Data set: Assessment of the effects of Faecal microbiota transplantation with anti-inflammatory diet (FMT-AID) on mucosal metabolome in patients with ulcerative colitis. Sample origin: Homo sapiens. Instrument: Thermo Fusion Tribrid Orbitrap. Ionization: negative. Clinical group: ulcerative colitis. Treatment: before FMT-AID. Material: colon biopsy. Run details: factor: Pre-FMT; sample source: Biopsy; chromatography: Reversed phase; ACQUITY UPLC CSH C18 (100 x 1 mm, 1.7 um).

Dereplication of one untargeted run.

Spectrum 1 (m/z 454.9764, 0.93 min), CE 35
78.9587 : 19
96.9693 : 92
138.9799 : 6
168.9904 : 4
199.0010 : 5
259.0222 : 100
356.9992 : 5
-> Unknown.

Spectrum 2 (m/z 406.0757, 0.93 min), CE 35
87.0085 : 100 = C3H3O3-
96.9598 : 17
98.0608 : 12 = C5H8NO-
119.0346 : 5 = C4H7O4-
170.0456 : 14 = C7H8NO4-
308.0984 : 17 = C11H18NO9- (H3PO4 lost)
-> Level 4: C11H22NO13P | [M-H]-.

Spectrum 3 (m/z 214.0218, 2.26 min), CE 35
61.9881 : 100
78.9587 : 19
108.0200 : 11 = C4H2N3O-
140.0114 : 5
151.0258 : 43
-> Best ion formula, uncertain: C5H4N5O5-. Estimated probability 0.78.

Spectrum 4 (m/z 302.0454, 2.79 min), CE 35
57.9754 : 100 = CNS-
-> Best ion formula, uncertain: C10H12N3O6S-. Estimated probability 0.67.

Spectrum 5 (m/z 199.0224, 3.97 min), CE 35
69.0343 : 12 = C4H5O-
87.0448 : 100 = C4H7O2-
98.9564 : 6
113.0242 : 6 = C5H5O3- (CH3NaO3 lost)
114.9514 : 15
131.0346 : 100 = C5H7O4- (CHNaO2 lost)
142.9463 : 6
153.0165 : 32 = C5H6NaO4- (CH2O2 lost)
-> Composition C6H8NaO6-; not identified further. Class: Fatty Acyls. This ion alone may not settle the call. Estimated probability 0.98.

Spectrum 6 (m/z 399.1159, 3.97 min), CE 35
87.0448 : 42 = C4H7O2-
100.9333 : 14
113.0241 : 5 = C5H5O3-
130.9437 : 5
131.0346 : 100 = C5H7O4-
135.0308 : 26 = C5H3N4O-
267.0732 : 20 = C10H11N4O5-
-> Best formula C15H20N4O9 as [M-H]-; not identified further.

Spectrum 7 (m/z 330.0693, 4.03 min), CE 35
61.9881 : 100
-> Level 4: C10H12N5O8-.

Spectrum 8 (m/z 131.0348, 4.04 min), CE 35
69.0343 : 12 = C4H5O- (CH2O3 lost)
87.0449 : 100 = C4H7O2- (CO2 lost)
100.9333 : 24
113.0241 : 7 = C5H5O3- (H2O lost)
131.0347 : 17 = C5H7O4- (precursor)
-> Composition C5H7O4-; not identified further. Estimated probability 1.00.
